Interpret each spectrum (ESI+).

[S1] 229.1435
83.0862 (29%) C6H11+; 93.0704 (25%) C7H9+; 95.0860 (20%) C7H11+; 97.0654 (19%) C6H9O+; 109.1016 (57%) C8H13+; 111.0808 (71%) C7H11O+; 113.0964 (16%) C7H13O+; 119.0858 (100%) C9H11+; 133.1013 (29%) C10H13+ loss of C2H8O4; 137.0599 (21%); 137.0962 (81%) C9H13O+ loss of C3H8O3; 139.0755 (52%) C8H11O2+ loss of C4H10O2; 143.1069 (19%) C8H15O2+ loss of C4H6O2; 151.1119 (23%) C10H15O+ loss of C2H6O3; 155.1067 (56%) C9H15O2+ loss of C3H6O2; 161.0962 (50%) C11H13O+ loss of CH8O3; 165.0549 (26%); 165.0912 (46%) C10H13O2+ loss of C2H8O2; 171.1017 (71%) C9H15O3+ loss of C3H6O; 179.1067 (42%) C11H15O2+ loss of CH6O2; 197.1173 (20%) C11H17O3+ loss of CH4O; 229.1431 (19%) C12H21O4+ (precursor)
Identity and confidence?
Ion formula C12H21O4+; adduct and structure open. Observed at 383 s.

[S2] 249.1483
95.0496 (5%) C6H7O+; 105.0699 (3%) C8H9+; 109.1015 (8%) C8H13+; 119.0857 (3%) C9H11+; 123.0443 (37%) C7H7O2+; 126.0917 (4%); 145.1014 (3%) C11H13+; 147.0805 (4%) C10H11O+; 161.0963 (4%) C11H13O+ loss of C4H8O2; 165.0911 (16%) C10H13O2+ loss of C5H8O; 175.0757 (4%) C11H11O2+ loss of C4H10O; 189.0911 (8%) C12H13O2+ loss of C3H8O; 189.1272 (4%) C13H17O+ loss of C2H4O2; 200.0998 (3%); 203.1432 (5%) C14H19O+ loss of CH2O2; 213.1276 (5%) C15H17O+ loss of 2 H2O; 217.0496 (4%); 217.0875 (3%); 231.1019 (3%); 231.1381 (7%) C15H19O2+ loss of H2O; 232.0969 (3%); 249.1484 (100%) C15H21O3+ (precursor)
What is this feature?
Ion formula C15H21O3+; adduct and structure open. Observed at 384 s.

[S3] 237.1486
81.0705 (10%) C6H9+; 97.0653 (16%) C6H9O+; 107.0859 (9%) C8H11+; 109.0653 (29%) C7H9O+; 119.0858 (9%) C9H11+; 135.0807 (19%) C9H11O+; 135.1170 (28%) C10H15+; 145.1012 (11%) C11H13+ loss of C3H8O3; 149.0963 (15%) C10H13O+ loss of C4H8O2; 159.0807 (9%) C11H11O+ loss of C3H10O2; 159.1170 (24%) C12H15+ loss of C2H6O3; 163.0755 (15%) C10H11O2+ loss of C4H10O; 163.1120 (22%) C11H15O+ loss of C3H6O2; 177.0911 (26%) C11H13O2+ loss of C3H8O; 177.1273 (21%) C12H17O+ loss of C2H4O2; 187.1118 (16%); 191.1068 (9%); 191.1430 (9%) C13H19O+ loss of CH2O2; 205.0858 (13%); 205.1223 (18%); 219.1381 (36%) C14H19O2+ loss of H2O; 237.1484 (100%) C14H21O3+ (precursor)
Annotation?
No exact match. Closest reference: Walleminone, C=C1CC(O)C(O)C(C)C(=O)CC2C1CC2(C)C ([M+H-H2O]+ 235.1693), shifted by +1.9793 (+O -CH2). 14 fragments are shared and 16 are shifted. Ion formula C14H21O3+. The scaffold is a hypothesis. Observed at 387 s.

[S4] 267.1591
93.0704 (42%) C7H9+; 107.0860 (39%) C8H11+; 109.1016 (47%) C8H13+; 111.0445 (74%) C6H7O2+; 119.0859 (34%) C9H11+; 121.1015 (38%) C9H13+; 145.1012 (42%) C11H13+; 147.0806 (34%) C10H11O+; 161.0963 (35%) C11H13O+; 165.0913 (37%) C10H13O2+; 173.0962 (39%) C12H13O+ loss of C3H10O3; 175.0755 (34%); 189.1276 (40%) C13H17O+ loss of C2H6O3; 191.1068 (47%) C12H15O2+ loss of C3H8O2; 193.0858 (33%) C11H13O3+ loss of C4H10O; 207.1018 (41%) C12H15O3+ loss of C3H8O; 207.1378 (32%) C13H19O2+ loss of C2H4O2; 209.1173 (100%) C12H17O3+ loss of C3H6O; 231.1385 (32%) C15H19O2+ loss of 2 H2O; 235.0960 (41%); 249.1486 (54%) C15H21O3+ loss of H2O; 267.1591 (56%) C15H23O4+ (precursor)
What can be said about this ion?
Ion formula C15H23O4+; adduct and structure open. Observed at 388 s.

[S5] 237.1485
107.0860 (21%) C8H11+; 109.0652 (23%) C7H9O+; 111.0809 (23%) C7H11O+; 121.1015 (16%) C9H13+; 123.0808 (57%) C8H11O+; 131.0856 (16%) C10H11+; 133.1014 (17%) C10H13+; 135.0807 (22%) C9H11O+; 149.0961 (26%) C10H13O+ loss of C4H8O2; 159.0806 (18%) C11H11O+ loss of C3H10O2; 159.1171 (21%) C12H15+ loss of C2H6O3; 163.0755 (23%) C10H11O2+ loss of C4H10O; 163.1119 (23%) C11H15O+ loss of C3H6O2; 173.1325 (16%) C13H17+ loss of CH2O2 + H2O; 177.0912 (55%) C11H13O2+ loss of C3H8O; 177.1272 (21%) C12H17O+ loss of C2H4O2; 191.1068 (23%) C12H15O2+ loss of C2H6O; 194.0966 (26%); 205.0859 (30%); 219.1026 (18%); 219.1379 (38%) C14H19O2+ loss of H2O; 237.1482 (100%) C14H21O3+ (precursor)
Best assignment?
C14H21O3+; most likely C14H20O3 as [M+H]+. No structure assigned. Observed at 393 s.

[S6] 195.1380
79.0549 (17%) C6H7+; 81.0706 (22%) C6H9+; 85.0655 (17%) C5H9O+; 91.0549 (21%) C7H7+; 93.0705 (38%) C7H9+; 97.0654 (28%) C6H9O+ loss of C6H10O; 107.0860 (40%) C8H11+ loss of C4H8O2; 111.0809 (18%) C7H11O+ loss of C5H8O; 119.0859 (94%) C9H11+ loss of C3H8O2; 121.0652 (19%) C8H9O+ loss of C4H10O; 121.1015 (24%) C9H13+ loss of C3H6O2; 133.1014 (33%) C10H13+ loss of C2H6O2; 135.0807 (66%) C9H11O+ loss of C3H8O; 135.1170 (100%) C10H15+ loss of C2H4O2; 137.0962 (28%) C9H13O+ loss of C3H6O; 149.0965 (13%) C10H13O+ loss of C2H6O; 149.1326 (32%) C11H17+ loss of CH2O2; 153.0912 (15%) C9H13O2+ loss of C3H6; 159.1170 (41%) C12H15+ loss of 2 H2O; 163.0754 (23%); 177.1275 (87%) C12H17O+ loss of H2O; 195.1385 (88%) C12H19O2+ (precursor)
What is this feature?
Ion formula C12H19O2+; adduct and structure open. Observed at 393 s.

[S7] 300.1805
107.0859 (7%) C8H11+; 111.0809 (4%) C7H11O+; 113.0601 (7%) C6H9O2+; 123.0809 (5%) C8H11O+; 125.0963 (5%) C8H13O+; 153.0909 (5%) C9H13O2+; 163.1119 (5%) C11H15O+; 165.0912 (4%) C10H13O2+; 177.1273 (4%) C12H17O+; 179.1069 (4%) C11H15O2+; 181.0862 (17%) C10H13O3+; 181.1222 (8%) C11H17O2+; 205.1226 (9%) C13H17O2+ loss of C2H9NO3; 207.1018 (8%) C12H15O3+ loss of C3H11NO2; 219.1378 (6%) C14H19O2+ loss of CH7NO3; 223.1330 (32%) C13H19O3+ loss of C2H7NO2; 225.1122 (22%) C12H17O4+ loss of C3H9NO; 233.1175 (6%) C14H17O3+ loss of CH9NO2; 247.1330 (8%) C15H19O3+ loss of 2 H2O + NH3; 251.1280 (8%) C14H19O4+ loss of CH7NO; 265.1436 (41%) C15H21O4+ loss of H2O + NH3; 283.1541 (100%) C15H23O5+ loss of NH3
Best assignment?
C15H26NO5+; most likely C15H22O5 as [M+NH4]+. No structure assigned. Observed at 394 s.

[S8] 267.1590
93.0704 (29%) C7H9+; 95.0861 (16%) C7H11+; 109.0651 (17%) C7H9O+; 109.1016 (46%) C8H13+; 111.0445 (98%) C6H7O2+; 119.0857 (16%) C9H11+; 121.1014 (21%) C9H13+; 144.1102 (21%); 145.1013 (26%) C11H13+; 147.0806 (15%) C10H11O+; 161.1325 (20%) C12H17+; 163.1118 (20%) C11H15O+; 173.0963 (48%) C12H13O+ loss of C3H10O3; 181.1224 (25%) C11H17O2+ loss of C4H6O2; 189.1276 (30%) C13H17O+ loss of C2H6O3; 191.1068 (44%) C12H15O2+ loss of C3H8O2; 207.1015 (16%) C12H15O3+ loss of C3H8O; 207.1379 (38%) C13H19O2+ loss of C2H4O2; 209.1173 (100%) C12H17O3+ loss of C3H6O; 235.0967 (15%); 249.1487 (31%) C15H21O3+ loss of H2O; 267.1578 (43%) C15H23O4+ (precursor)
Best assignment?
Ion formula C15H23O4+; adduct and structure open. Observed at 394 s.

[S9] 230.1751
81.0705 (4%); 93.0704 (4%) C7H9+; 95.0861 (3%); 107.0859 (5%) C8H11+; 109.1015 (8%) C8H13+; 110.1049 (10%); 113.0601 (9%) C6H9O2+; 119.0858 (15%) C9H11+; 121.1014 (3%); 133.1013 (5%) C10H13+ loss of C2H11NO3; 135.0806 (5%) C9H11O+ loss of C3H13NO2; 135.1169 (18%) C10H15+ loss of C2H9NO3; 137.0962 (4%) C9H13O+ loss of C3H11NO2; 149.1326 (12%) C11H17+ loss of CH7NO3; 153.0910 (4%) C9H13O2+ loss of C3H11NO; 159.1169 (10%) C12H15+ loss of H9NO3; 167.1430 (3%); 174.1209 (3%); 177.1275 (35%) C12H17O+ loss of 2 H2O + NH3; 195.1381 (100%) C12H19O2+ loss of H2O + NH3; 212.1645 (6%) C12H22NO2+ loss of H2O; 213.1486 (18%) C12H21O3+ loss of NH3
Which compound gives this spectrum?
C12H24NO3+; most likely C12H20O3 as [M+NH4]+. No structure assigned. Likely class: Lactones. Observed at 396 s.

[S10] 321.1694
109.0652 (13%) C7H9O+; 135.0808 (11%) C9H11O+; 143.0857 (12%) C11H11+; 151.0754 (10%) C9H11O2+; 157.1014 (11%) C12H13+; 159.0812 (11%) C11H11O+; 159.1172 (11%) C12H15+; 161.0961 (23%) C11H13O+; 171.1170 (11%) C13H15+; 173.0962 (13%) C12H13O+; 201.1277 (11%) C14H17O+; 215.1059 (11%); 215.1430 (11%) C15H19O+; 229.1213 (12%); 243.1385 (21%) C16H19O2+ loss of C2H6O3; 249.9361 (16%); 257.1532 (16%); 261.1480 (17%); 271.1330 (13%) C17H19O3+ loss of CH6O2; 285.1489 (16%) C18H21O3+ loss of 2 H2O; 303.1595 (35%) C18H23O4+ loss of H2O; 321.1696 (100%) C18H25O5+ (precursor)
Identity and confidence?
Ion formula C18H25O5+; adduct and structure open. Observed at 397 s.

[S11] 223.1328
83.0498 (13%) C5H7O+; 93.0704 (6%) C7H9+; 107.0860 (45%) C8H11+; 109.0652 (7%) C7H9O+; 119.0859 (12%) C9H11+; 121.0652 (6%) C8H9O+; 121.1015 (11%) C9H13+; 123.0808 (21%) C8H11O+; 125.0964 (100%) C8H13O+ loss of C5H6O2; 135.0805 (9%) C9H11O+ loss of C4H8O2; 135.1169 (5%) C10H15+ loss of C3H4O3; 139.0755 (12%) C8H11O2+ loss of C5H8O; 145.1015 (6%) C11H13+ loss of C2H6O3; 159.1170 (16%); 163.0756 (15%) C10H11O2+ loss of C3H8O; 163.1119 (19%) C11H15O+ loss of C2H4O2; 165.0912 (16%) C10H13O2+ loss of C3H6O; 177.1276 (14%) C12H17O+ loss of CH2O2; 181.1225 (7%); 187.1119 (9%) C13H15O+ loss of 2 H2O; 205.1225 (22%) C13H17O2+ loss of H2O; 223.1327 (45%) C13H19O3+ (precursor)
What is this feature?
Level 3: related to the [M+H-H2O]+ ion of 9-Epiblumenol B, CC1=CC(=O)CC(C)(C)C1(O)CCC(C)O, with +O -H2 (+13.9793 Da). (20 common, 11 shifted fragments) Ion formula C13H19O3+. The scaffold is a hypothesis. Possibly an in-source product of S7. Observed at 398 s.

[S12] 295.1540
101.0602 (40%) C5H9O2+; 107.0858 (20%) C8H11+; 119.0860 (19%) C9H11+; 129.0548 (25%) C6H9O3+; 133.1015 (17%) C10H13+; 157.1013 (20%) C12H13+; 161.0962 (29%) C11H13O+; 175.0756 (25%) C11H11O2+; 175.1118 (28%) C12H15O+; 189.0911 (21%) C12H13O2+; 189.1275 (17%) C13H17O+; 203.0705 (23%); 203.1065 (28%) C13H15O2+ loss of C3H8O3; 217.1221 (33%) C14H17O2+ loss of C2H6O3; 221.1172 (21%) C13H17O3+ loss of C3H6O2; 235.0960 (21%); 235.1324 (25%); 245.1176 (24%) C15H17O3+ loss of CH6O2; 263.1284 (35%) C15H19O4+ loss of CH4O; 263.1646 (21%); 277.1438 (35%) C16H21O4+ loss of H2O; 295.1533 (100%) C16H23O5+ (precursor)
What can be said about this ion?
C16H23O5+; most likely C16H22O5 as [M+H]+. No structure assigned. Observed at 400 s.

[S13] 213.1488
83.0862 (9%); 85.0654 (8%); 93.0704 (10%) C7H9+; 95.0861 (7%) C7H11+; 107.0860 (16%) C8H11+; 109.1016 (33%) C8H13+; 111.0809 (25%) C7H11O+; 119.0859 (16%) C9H11+ loss of C3H10O3; 121.1015 (56%) C9H13+ loss of C3H8O3; 135.0807 (6%) C9H11O+ loss of C3H10O2; 135.1170 (16%) C10H15+ loss of C2H6O3; 137.0962 (100%) C9H13O+ loss of C3H8O2; 139.0754 (7%) C8H11O2+ loss of C4H10O; 149.1326 (45%) C11H17+ loss of CH2O2 + H2O; 153.0911 (11%) C9H13O2+ loss of C3H8O; 153.1275 (8%) C10H17O+ loss of C2H4O2; 155.1067 (6%); 159.1169 (9%) C12H15+ loss of 3 H2O; 167.1431 (5%) C11H19O+ loss of CH2O2; 177.1275 (44%) C12H17O+ loss of 2 H2O; 181.0860 (10%); 195.1382 (61%) C12H19O2+ loss of H2O
What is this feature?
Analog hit: Loliolide | CC1(C)CC(O)CC2(C)OC(=O)C=C12 | [M+H]+ | delta +16.0313 | +CH4. (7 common, 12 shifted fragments) Formula C12H20O3, [M+H]+. The formula is firmer than the structure. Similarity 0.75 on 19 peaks. Observed at 403 s.

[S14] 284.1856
93.0705 (18%) C7H9+; 99.0810 (9%) C6H11O+; 107.0860 (11%) C8H11+; 109.0652 (9%) C7H9O+; 109.1016 (29%) C8H13+; 111.0445 (48%) C6H7O2+; 121.1015 (12%) C9H13+; 135.0806 (7%) C9H11O+; 145.1013 (10%) C11H13+; 152.1071 (12%) C9H14NO+; 161.1327 (10%) C12H17+; 163.1120 (8%) C11H15O+; 173.0962 (27%) C12H13O+; 181.1223 (19%) C11H17O2+; 189.1276 (16%) C13H17O+ loss of C2H9NO3; 191.1068 (29%) C12H15O2+ loss of C3H11NO2; 207.1382 (31%) C13H19O2+ loss of C2H7NO2; 209.1174 (100%) C12H17O3+ loss of C3H9NO; 231.1380 (9%) C15H19O2+ loss of 2 H2O + NH3; 235.0602 (14%); 249.1487 (33%) C15H21O3+ loss of H2O + NH3; 267.1591 (54%) C15H23O4+ loss of NH3
What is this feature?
C15H26NO4+; most likely C15H22O4 as [M+NH4]+. No structure assigned. Observed at 404 s.

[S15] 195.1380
79.0549 (4%); 81.0706 (3%); 85.0654 (10%) C5H9O+; 91.0548 (3%); 93.0704 (16%) C7H9+; 95.0861 (5%) C7H11+; 105.0703 (3%); 107.0860 (16%) C8H11+ loss of C4H8O2; 109.1016 (10%) C8H13+ loss of C4H6O2; 111.0808 (12%) C7H11O+ loss of C5H8O; 119.0859 (20%) C9H11+ loss of C3H8O2; 121.1015 (73%) C9H13+ loss of C3H6O2; 135.0807 (8%) C9H11O+ loss of C3H8O; 135.1170 (52%) C10H15+ loss of C2H4O2; 137.0962 (100%) C9H13O+ loss of C3H6O; 149.1326 (20%) C11H17+ loss of CH2O2; 153.0911 (4%); 153.1274 (4%); 159.1170 (7%) C12H15+ loss of 2 H2O; 163.0754 (5%); 177.1275 (30%) C12H17O+ loss of H2O; 195.1380 (40%) C12H19O2+ (precursor)
What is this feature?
Ion formula C12H19O2+; adduct and structure open. Observed at 405 s.

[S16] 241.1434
93.0705 (13%) C7H9+; 95.0862 (10%) C7H11+; 107.0860 (14%) C8H11+; 109.0652 (10%) C7H9O+; 111.0808 (9%) C7H11O+; 121.0652 (18%) C8H9O+; 121.1014 (14%) C9H13+; 123.0808 (18%) C8H11O+; 135.0807 (12%) C9H11O+; 149.0599 (15%); 149.0962 (18%) C10H13O+ loss of C3H8O3; 163.1123 (9%) C11H15O+ loss of C2H6O3; 167.0706 (16%) C9H11O3+ loss of C4H10O; 181.0862 (100%) C10H13O3+ loss of C3H8O; 181.1212 (10%); 187.1118 (10%) C13H15O+ loss of 3 H2O; 191.1069 (11%) C12H15O2+ loss of CH6O2; 205.1227 (23%) C13H17O2+ loss of 2 H2O; 209.0816 (12%); 209.1177 (15%) C12H17O3+ loss of CH4O; 223.1330 (14%) C13H19O3+ loss of H2O; 241.1438 (19%) C13H21O4+ (precursor)
Identity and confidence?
C13H21O4+; most likely C13H20O4 as [M+H]+. No structure assigned. Observed at 405 s.

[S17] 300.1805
107.0859 (8%) C8H11+; 111.0809 (6%) C7H11O+; 113.0601 (12%) C6H9O2+; 123.0807 (7%) C8H11O+; 125.0964 (7%) C8H13O+; 129.0549 (5%) C6H9O3+; 153.0910 (5%) C9H13O2+; 163.1118 (5%) C11H15O+; 165.0913 (5%) C10H13O2+; 177.1276 (5%) C12H17O+; 181.0861 (22%) C10H13O3+; 181.1221 (12%) C11H17O2+; 195.1380 (4%); 205.1225 (9%) C13H17O2+ loss of C2H9NO3; 207.1017 (8%) C12H15O3+ loss of C3H11NO2; 219.1382 (4%); 223.1330 (37%) C13H19O3+ loss of C2H7NO2; 225.1122 (20%) C12H17O4+ loss of C3H9NO; 247.1331 (7%) C15H19O3+ loss of 2 H2O + NH3; 251.1280 (6%) C14H19O4+ loss of CH7NO; 265.1436 (50%) C15H21O4+ loss of H2O + NH3; 283.1541 (100%) C15H23O5+ loss of NH3
Annotation?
C15H26NO5+; most likely C15H22O5 as [M+NH4]+. No structure assigned. Observed at 406 s.

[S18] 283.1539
107.0860 (54%) C8H11+; 111.0445 (28%) C6H7O2+; 111.0809 (41%) C7H11O+; 113.0601 (64%) C6H9O2+; 119.0859 (32%) C9H11+; 123.0808 (38%) C8H11O+; 125.0964 (32%) C8H13O+; 145.1013 (31%) C11H13+; 147.0805 (28%) C10H11O+; 163.0755 (37%) C10H11O2+; 163.1117 (35%) C11H15O+; 165.0911 (29%) C10H13O2+; 181.0862 (100%) C10H13O3+; 181.1222 (43%) C11H17O2+; 191.0703 (40%); 205.1226 (52%) C13H17O2+ loss of C2H6O3; 207.1016 (29%) C12H15O3+ loss of C3H8O2; 223.1328 (100%) C13H19O3+ loss of C2H4O2; 225.1120 (32%) C12H17O4+ loss of C3H6O; 251.1279 (47%) C14H19O4+ loss of CH4O; 265.1437 (76%) C15H21O4+ loss of H2O; 283.1535 (49%) C15H23O5+ (precursor)
Best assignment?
Ion formula C15H23O5+; adduct and structure open. Observed at 406 s.

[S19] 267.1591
93.0704 (37%) C7H9+; 109.0652 (32%) C7H9O+; 109.1016 (95%) C8H13+; 111.0445 (96%) C6H7O2+; 119.0858 (35%) C9H11+; 121.1015 (34%) C9H13+; 145.1013 (36%) C11H13+; 147.0806 (32%) C10H11O+; 161.1325 (32%) C12H17+; 173.0962 (54%) C12H13O+ loss of C3H10O3; 175.0755 (35%); 189.0910 (30%) C12H13O2+ loss of C3H10O2; 189.1275 (71%) C13H17O+ loss of C2H6O3; 191.1068 (53%) C12H15O2+ loss of C3H8O2; 207.1015 (54%) C12H15O3+ loss of C3H8O; 207.1379 (66%) C13H19O2+ loss of C2H4O2; 209.1173 (100%) C12H17O3+ loss of C3H6O; 217.1224 (39%) C14H17O2+ loss of CH6O2; 235.0966 (40%); 235.1327 (67%) C14H19O3+ loss of CH4O; 249.1484 (53%) C15H21O3+ loss of H2O; 267.1587 (78%) C15H23O4+ (precursor)
Best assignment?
Ion formula C15H23O4+; adduct and structure open. Co-elutes with S14, which gives this ion as a fragment: possibly formed in the source. Observed at 407 s.

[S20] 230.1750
83.0862 (2%) C6H11+; 85.0654 (3%) C5H9O+; 93.0704 (2%) C7H9+; 107.0860 (4%) C8H11+; 109.1016 (7%) C8H13+; 111.0809 (6%) C7H11O+; 119.0859 (6%) C9H11+; 121.1015 (23%) C9H13+; 135.1169 (6%) C10H15+ loss of C2H9NO3; 137.0962 (34%) C9H13O+ loss of C3H11NO2; 149.1326 (20%) C11H17+ loss of CH7NO3; 153.1276 (5%) C10H17O+ loss of C2H7NO2; 155.1067 (3%) C9H15O2+ loss of C3H9NO; 159.1170 (4%); 167.1431 (4%) C11H19O+ loss of CH5NO2; 177.1275 (32%) C12H17O+ loss of 2 H2O + NH3; 195.1382 (100%) C12H19O2+ loss of H2O + NH3; 213.1487 (14%) C12H21O3+ loss of NH3
What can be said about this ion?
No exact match. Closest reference: 2-((1S)-1-Hydroxypentyl)-4-methoxy-2,3-dihydropyran-6-one, CCCCC(O)C1CC(OC)=CC(=O)O1 ([M+NH4]+ 232.1543), shifted by -1.9793 (+CH2 -O). (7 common, 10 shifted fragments) Ion C12H24NO3+, neutral C12H20O3. The scaffold is a hypothesis. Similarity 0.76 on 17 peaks. Observed at 409 s.

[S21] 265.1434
85.0290 (12%) C4H5O2+; 109.0654 (14%) C7H9O+; 111.0444 (12%) C6H7O2+; 121.1012 (11%) C9H13+; 131.0857 (13%) C10H11+; 135.0808 (12%) C9H11O+; 145.1012 (20%) C11H13+; 159.0810 (12%) C11H11O+; 159.1167 (15%) C12H15+; 161.0961 (21%) C11H13O+; 163.1117 (15%) C11H15O+; 177.0910 (12%) C11H13O2+ loss of C4H8O2; 187.1120 (33%) C13H15O+ loss of C2H6O3; 189.0910 (13%) C12H13O2+ loss of C3H8O2; 191.1071 (13%) C12H15O2+ loss of C3H6O2; 205.0861 (22%) C12H13O3+ loss of C3H8O; 205.1224 (40%) C13H17O2+ loss of C2H4O2; 219.1378 (15%) C14H19O2+ loss of CH2O2; 229.1223 (12%) C15H17O2+ loss of 2 H2O; 233.1171 (21%) C14H17O3+ loss of CH4O; 247.1328 (31%) C15H19O3+ loss of H2O; 265.1427 (100%) C15H21O4+ (precursor)
Annotation?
Ion formula C15H21O4+; adduct and structure open. Observed at 413 s.

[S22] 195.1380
79.0548 (13%) C6H7+; 93.0705 (36%) C7H9+; 95.0860 (19%) C7H11+; 107.0860 (40%) C8H11+ loss of C4H8O2; 119.0859 (15%) C9H11+ loss of C3H8O2; 121.0650 (18%) C8H9O+ loss of C4H10O; 121.1015 (58%) C9H13+ loss of C3H6O2; 123.0807 (82%) C8H11O+ loss of C4H8O; 133.1014 (13%) C10H13+ loss of C2H6O2; 135.0807 (46%) C9H11O+ loss of C3H8O; 135.1170 (83%) C10H15+ loss of C2H4O2; 136.0475 (12%); 137.0963 (43%) C9H13O+ loss of C3H6O; 149.0964 (22%) C10H13O+ loss of C2H6O; 149.1325 (29%) C11H17+ loss of CH2O2; 153.0910 (13%) C9H13O2+ loss of C3H6; 159.1171 (23%) C12H15+ loss of 2 H2O; 163.0390 (31%); 163.0757 (25%); 177.0917 (13%); 177.1275 (69%) C12H17O+ loss of H2O; 195.1385 (100%) C12H19O2+ (precursor)
What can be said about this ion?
Ion formula C12H19O2+; adduct and structure open. Observed at 414 s.

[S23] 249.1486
95.0496 (7%) C6H7O+; 119.0860 (9%) C9H11+; 123.0808 (9%) C8H11O+; 143.0861 (7%) C11H11+; 145.1012 (8%) C11H13+; 147.0806 (12%) C10H11O+; 151.0760 (11%) C9H11O2+ loss of C6H10O; 161.0961 (11%) C11H13O+ loss of C4H8O2; 165.0910 (11%) C10H13O2+ loss of C5H8O; 171.1167 (9%) C13H15+ loss of C2H6O3; 175.0753 (11%) C11H11O2+ loss of C4H10O; 189.0910 (24%) C12H13O2+ loss of C3H8O; 189.1276 (17%) C13H17O+ loss of C2H4O2; 191.1070 (7%) C12H15O2+ loss of C3H6O; 203.1078 (9%) C13H15O2+ loss of C2H6O; 203.1432 (10%) C14H19O+ loss of CH2O2; 207.1011 (7%); 207.1383 (7%) C13H19O2+ loss of C2H2O; 213.1271 (10%) C15H17O+ loss of 2 H2O; 217.0866 (7%); 231.1381 (32%) C15H19O2+ loss of H2O; 249.1481 (100%) C15H21O3+ (precursor)
What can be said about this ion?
C15H21O3+; most likely C15H20O3 as [M+H]+. No structure assigned. Observed at 415 s.

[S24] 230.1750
93.0704 (3%); 95.0861 (3%); 107.0860 (3%); 109.1016 (4%) C8H13+; 121.1015 (6%) C9H13+; 123.0807 (30%) C8H11O+; 133.1013 (3%); 135.1169 (16%) C10H15+ loss of C2H9NO3; 149.1326 (11%) C11H17+ loss of CH7NO3; 159.1168 (4%) C12H15+ loss of H9NO3; 167.1431 (7%) C11H19O+ loss of CH5NO2; 177.1275 (30%) C12H17O+ loss of 2 H2O + NH3; 195.1381 (100%) C12H19O2+ loss of H2O + NH3; 213.1486 (16%) C12H21O3+ loss of NH3
What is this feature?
C12H24NO3+; most likely C12H20O3 as [M+NH4]+. No structure assigned. Likely class: Lactones. Observed at 417 s.

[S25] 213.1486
81.0704 (11%) C6H9+; 85.0654 (9%) C5H9O+; 93.0704 (24%) C7H9+; 95.0861 (18%) C7H11+; 107.0860 (20%) C8H11+; 109.0652 (10%) C7H9O+; 109.1015 (16%) C8H13+; 111.0808 (10%) C7H11O+; 121.1014 (25%) C9H13+ loss of C3H8O3; 123.0807 (100%) C8H11O+ loss of C4H10O2; 133.1013 (10%) C10H13+ loss of C2H8O3; 135.0806 (13%) C9H11O+ loss of C3H10O2; 135.1169 (53%) C10H15+ loss of C2H6O3; 137.0962 (10%) C9H13O+ loss of C3H8O2; 149.1326 (38%) C11H17+ loss of CH2O2 + H2O; 153.0912 (11%) C9H13O2+ loss of C3H8O; 159.1168 (18%) C12H15+ loss of 3 H2O; 167.1431 (21%) C11H19O+ loss of CH2O2; 177.1275 (73%) C12H17O+ loss of 2 H2O; 181.0859 (13%); 195.1382 (97%) C12H19O2+ loss of H2O; 213.1467 (16%) C12H21O3+ (precursor)
What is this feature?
Ion formula C12H21O3+; adduct and structure open. Observed at 418 s.

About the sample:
Source given for the study: environmental samples
MS platform: Q Exactive
Preparation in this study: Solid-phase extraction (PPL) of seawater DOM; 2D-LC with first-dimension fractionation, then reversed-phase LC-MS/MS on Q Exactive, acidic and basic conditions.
Setting: surface seawater, pier
Material: seawater dissolved organic matter
Method: acidic mobile phase
Project: 2D-DOM I
MassIVE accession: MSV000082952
